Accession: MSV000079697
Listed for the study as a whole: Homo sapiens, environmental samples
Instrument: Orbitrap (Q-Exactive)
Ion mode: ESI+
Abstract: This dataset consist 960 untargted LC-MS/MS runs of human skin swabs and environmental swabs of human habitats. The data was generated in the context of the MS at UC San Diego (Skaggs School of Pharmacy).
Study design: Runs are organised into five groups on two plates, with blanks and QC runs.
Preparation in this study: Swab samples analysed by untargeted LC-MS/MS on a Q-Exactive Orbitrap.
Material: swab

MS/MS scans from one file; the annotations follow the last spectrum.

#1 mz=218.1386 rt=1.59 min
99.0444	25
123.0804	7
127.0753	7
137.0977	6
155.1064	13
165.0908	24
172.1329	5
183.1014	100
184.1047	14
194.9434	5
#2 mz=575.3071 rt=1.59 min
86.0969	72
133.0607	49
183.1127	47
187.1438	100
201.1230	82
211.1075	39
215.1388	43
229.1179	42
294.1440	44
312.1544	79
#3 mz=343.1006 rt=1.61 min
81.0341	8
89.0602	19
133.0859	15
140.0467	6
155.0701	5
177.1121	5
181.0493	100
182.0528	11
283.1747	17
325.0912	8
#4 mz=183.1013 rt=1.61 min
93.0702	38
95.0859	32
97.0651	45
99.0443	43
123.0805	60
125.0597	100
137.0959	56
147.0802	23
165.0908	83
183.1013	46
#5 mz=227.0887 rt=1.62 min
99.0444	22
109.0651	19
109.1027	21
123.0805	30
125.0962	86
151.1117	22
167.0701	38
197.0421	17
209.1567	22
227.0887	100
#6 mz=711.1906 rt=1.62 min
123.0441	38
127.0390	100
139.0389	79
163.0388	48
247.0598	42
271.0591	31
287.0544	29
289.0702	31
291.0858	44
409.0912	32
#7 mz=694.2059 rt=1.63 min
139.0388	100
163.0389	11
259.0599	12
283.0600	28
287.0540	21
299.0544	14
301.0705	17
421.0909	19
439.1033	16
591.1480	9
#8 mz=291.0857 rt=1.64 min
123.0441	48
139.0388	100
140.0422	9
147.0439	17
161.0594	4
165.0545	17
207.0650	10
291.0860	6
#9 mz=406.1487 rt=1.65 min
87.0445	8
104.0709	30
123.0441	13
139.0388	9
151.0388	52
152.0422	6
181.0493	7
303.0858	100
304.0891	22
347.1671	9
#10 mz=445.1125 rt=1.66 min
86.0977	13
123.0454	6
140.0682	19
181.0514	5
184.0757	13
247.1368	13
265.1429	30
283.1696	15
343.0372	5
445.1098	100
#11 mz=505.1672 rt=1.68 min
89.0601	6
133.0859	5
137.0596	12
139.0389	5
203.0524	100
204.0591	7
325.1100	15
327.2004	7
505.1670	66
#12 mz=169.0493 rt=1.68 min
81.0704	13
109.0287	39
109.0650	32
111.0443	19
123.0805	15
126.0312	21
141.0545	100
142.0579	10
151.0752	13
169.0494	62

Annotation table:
1 (218.1386): Likely formula C10H16O4 ([M+NH4]+, ion C10H20NO4+).
Chance of each structure for C10H16O4 [M+NH4]+: 18% 6,9-dioxo-decanoic acid, CC(=O)CCC(=O)CCCCC(=O)O | 82% something else
Peak formulas, by exact mass: 99.0444 = C5H7O2+ (C5H13NO2 lost) | 123.0804 = C8H11O+ (C2H9NO3 lost) | 127.0753 = C7H11O2+ (C3H9NO2 lost) | 155.1064 = C9H15O2+ (CH5NO2 lost) | 165.0908 = C10H13O2+ (2 H2O + NH3 lost) | 172.1329 = C9H18NO2+ (CH2O2 lost) | 183.1014 = C10H15O3+ (H2O + NH3 lost)
2 (575.3071): Unknown.
3 (343.1006): The ion is C15H19O9+.
Chance of each structure for C15H20O10 [M+H-H2O]+: 30% COc1cc(C(=O)OCC2OC(O)C(O)C(O)C2O)cc(OC)c1O | 17% Benzoic acid + 1O, 2MeO, O-Hex, COc1cc(C(=O)OC2OC(CO)C(O)C(O)C2O)cc(OC)c1O | 4% COc1cc(C(=O)OC2C(O)OC(CO)C(O)C2O)cc(OC)c1O | 49% something else
Peak formulas, by exact mass: 81.0341 = C5H5O+ | 89.0602 = C4H9O2+ | 155.0701 = C8H11O3+ (C7H8O6 lost) | 181.0493 = C9H9O4+ (C6H10O5 lost) | 325.0912 = C15H17O8+ (H2O lost)
4 (183.1013): The ion is C10H15O3+.
Peak formulas, by exact mass: 93.0702 = C7H9+ (C3H6O3 lost) | 95.0859 = C7H11+ (C3H4O3 lost) | 97.0651 = C6H9O+ (C4H6O2 lost) | 99.0443 = C5H7O2+ (C5H8O lost) | 123.0805 = C8H11O+ (C2H4O2 lost) | 125.0597 = C7H9O2+ (C3H6O lost) | 137.0959 = C9H13O+ (CH2O2 lost) | 147.0802 = C10H11O+ (2 H2O lost) | 165.0908 = C10H13O2+ (H2O lost) | 183.1013 = precursor
5 (227.0887): Likely formula C9H16O5 ([M+Na]+, ion C9H16NaO5+). This ion alone may not settle the call.
Peak formulas, by exact mass: 99.0444 = C5H7O2+ (C4H9NaO3 lost) | 109.0651 = C7H9O+ (C2H7NaO4 lost) | 123.0805 = C8H11O+ (CH5NaO4 lost) | 125.0962 = C8H13O+ (CH3NaO4 lost) | 167.0701 = C9H11O3+ (H5NaO2 lost) | 197.0421 = C7H10NaO5+ (C2H6 lost) | 227.0887 = precursor
6 (711.1906): Likely formula C35H34O16 ([M+H]+, ion C35H35O16+). Class: Flavonoids.
Chance of each structure for C35H34O16 [M+H]+: 16% Oc1cc(O)c2c(c1)OC(c1ccc(O)c(O)c1)C(OC1OCC(O)C(O)C1O)C2c1c(O)cc(O)c2c1OC(c1ccc(O)c(O)c1)C(O)C2 (in silico) | 6% Oc1cc(O)c2c(c1)OC(c1ccc(O)c(O)c1)C(O)C2c1c(OC2OCC(O)C(O)C2O)cc(O)c2c1OC(c1ccc(O)c(O)c1)C(O)C2 | 78% something else
Peak formulas, by exact mass: 123.0441 = C7H7O2+ | 127.0390 = C6H7O3+ | 139.0389 = C7H7O3+ | 163.0388 = C9H7O3+ | 247.0598 = C13H11O5+ | 287.0544 = C15H11O6+ | 289.0702 = C15H13O6+ | 291.0858 = C15H15O6+ | 409.0912 = C22H17O8+
7 (694.2059): Not annotated.
8 (291.0857): [M+H]+ of epicatechin (C15H14O6); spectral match. Oc1cc(O)c2c(c1)OC(c1ccc(O)c(O)c1)C(O)C2 The isomer 3`,4,4`,5,7-Pentahydroxyflavan (Oc1cc(O)c2c(c1)OC(c1ccc(O)c(O)c1)CC2O) fits about as well. (Phenylpropanoids and polyketides / Flavonoids) May be an in-source fragment of 6.
Peak formulas, by exact mass: 123.0441 = C7H7O2+ (C8H8O4 lost) | 139.0388 = C7H7O3+ (C8H8O3 lost) | 147.0439 = C9H7O2+ (C6H8O4 lost) | 161.0594 = C10H9O2+ (C5H6O4 lost) | 165.0545 = C9H9O3+ (C6H6O3 lost) | 207.0650 = C11H11O4+ (C4H4O2 lost) | 291.0860 = precursor
9 (406.1487): Likely formula C20H23NO8 ([M+H]+, ion C20H24NO8+). Class: Flavonoids.
Chance of each structure for C20H23NO8 [M+H]+: 20% O=C(O)CCCNCc1c(O)cc(O)c2c1OC(c1ccc(O)c(O)c1)C(O)C2 (in silico) | 80% something else
Peak formulas, by exact mass: 87.0445 = C4H7O2+ | 104.0709 = C4H10NO2+ | 123.0441 = C7H7O2+ | 139.0388 = C7H7O3+ | 151.0388 = C8H7O3+ | 181.0493 = C9H9O4+ | 303.0858 = C16H15O6+ (C4H9NO2 lost)
10 (445.1125): Not annotated.
11 (505.1672): Level 3: C23H30O11 | [M+Na]+ | Hovetrichoside A or isomer | COc1cc(C(CO)C(OC2OC(CO)C(O)C(O)C2O)c2ccc(O)c(OC)c2)ccc1O.
Peak formulas, by exact mass: 137.0596 = C8H9O2+ | 203.0524 = C6H12NaO6+ | 325.1100 = C10H22NaO10+ (C13H8O lost) | 505.1670 = precursor
12 (169.0493): The ion is C8H9O4+.
Peak formulas, by exact mass: 81.0704 = C6H9+ (C2O4 lost) | 109.0287 = C6H5O2+ (C2H4O2 lost) | 111.0443 = C6H7O2+ (C2H2O2 lost) | 126.0312 = C6H6O3+• | 141.0545 = C7H9O3+ (CO lost) | 169.0494 = precursor
